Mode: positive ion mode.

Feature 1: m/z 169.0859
(43.0178, 9)[C2H3O+] (79.0542, 3) (81.0698, 35)[C6H9+ (loss of C3H4O3)] (95.0490, 4) (95.0854, 7)[C7H11+ (loss of C2H2O3)] (99.0804, 5)[C6H11O+ (loss of C3H2O2)] (109.0647, 100)[C7H9O+ (loss of C2H4O2)] (109.1011, 4) (111.0439, 12)[C6H7O2+ (loss of C3H6O)] (117.9660, 3) (123.0803, 45) (123.1167, 5) (127.0752, 7)[C7H11O2+ (loss of C2H2O)] (140.9819, 5) (141.0910, 6)[C8H13O2+ (loss of CO)] (145.9611, 3) (151.0753, 7)[C9H11O2+ (loss of H2O)] (169.0858, 26)[C9H13O3+ (precursor)]
Annotation?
C9H13O3+; most likely C9H12O3 as [M+H]+. No structure assigned. Confidence 0.82. RT 0.5 min.
Chance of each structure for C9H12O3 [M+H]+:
- 3-methyl-2-(3-oxobutyl)-2H-furan-5-one, CC(=O)CCC1OC(=O)C=C1C: 0.27
- 3,5-dimethyl-5-(2-oxopropyl)furan-2-one, CC(=O)CC1(C)C=C(C)C(=O)O1: 0.14
- CC(=O)CCC1=C(C)COC1=O (in silico): 0.05
- something else: 0.54

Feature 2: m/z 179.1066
(43.0178, 22)[C2H3O+] (95.0855, 16)[C7H11+ (loss of C4H4O2)] (105.0698, 14)[C8H9+ (loss of C3H6O2)] (109.0648, 10)[C7H9O+ (loss of C4H6O)] (109.1012, 11)[C8H13+ (loss of C3H2O2)] (119.0855, 19)[C9H11+ (loss of C2H4O2)] (121.0648, 11)[C8H9O+ (loss of C3H6O)] (121.1010, 12) (123.0805, 10) (133.0648, 10)[C9H9O+ (loss of C2H6O)] (133.1011, 27)[C10H13+ (loss of CH2O2)] (137.0597, 11)[C8H9O2+ (loss of C3H6)] (137.0961, 62) (151.0754, 12)[C9H11O2+ (loss of C2H4)] (151.1117, 11)[C10H15O+ (loss of CO)] (155.9747, 17) (161.0961, 29)[C11H13O+ (loss of H2O)] (179.1067, 100)[C11H15O2+ (precursor)]
What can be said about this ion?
C11H15O2+; most likely C11H14O2 as [M+H]+. No structure assigned. Class: Organooxygen compounds. Confidence 0.79. RT 0.6 min.
Chance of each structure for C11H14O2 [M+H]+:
- 3-acetyl-2,4,4-trimethylcyclohexa-2,5-dien-1-one, CC(=O)C1=C(C)C(=O)C=CC1(C)C: 0.16
- 2,6-dimethyl-6-(2-oxopropyl)cyclohexa-2,4-dien-1-one, CC(=O)CC1(C)C=CC=C(C)C1=O: 0.10
- 5-acetyl-4,6,6-trimethylcyclohexa-2,4-dien-1-one, CC(=O)C1=C(C)C=CC(=O)C1(C)C: 0.07
- something else: 0.67

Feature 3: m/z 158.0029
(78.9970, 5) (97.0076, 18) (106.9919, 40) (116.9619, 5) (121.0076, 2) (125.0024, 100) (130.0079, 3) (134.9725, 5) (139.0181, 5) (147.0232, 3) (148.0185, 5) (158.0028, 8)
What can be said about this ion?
No confident match or formula. RT 0.7 min.

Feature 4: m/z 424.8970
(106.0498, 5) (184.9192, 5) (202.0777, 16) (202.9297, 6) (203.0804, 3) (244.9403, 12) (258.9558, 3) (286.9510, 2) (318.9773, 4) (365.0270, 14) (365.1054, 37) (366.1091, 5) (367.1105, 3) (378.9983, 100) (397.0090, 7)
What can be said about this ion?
Unassigned. RT 0.7 min.

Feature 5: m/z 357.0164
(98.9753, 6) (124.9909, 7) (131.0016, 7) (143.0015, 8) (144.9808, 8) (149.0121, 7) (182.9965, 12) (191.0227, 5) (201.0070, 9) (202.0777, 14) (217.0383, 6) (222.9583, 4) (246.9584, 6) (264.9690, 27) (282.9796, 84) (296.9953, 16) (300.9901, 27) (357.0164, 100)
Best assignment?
Unassigned. RT 0.8 min.

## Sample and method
Source given for the study: environmental samples
Material: algae extract
Method: laboratory 19
Extract: PPL solid-phase extraction
Project: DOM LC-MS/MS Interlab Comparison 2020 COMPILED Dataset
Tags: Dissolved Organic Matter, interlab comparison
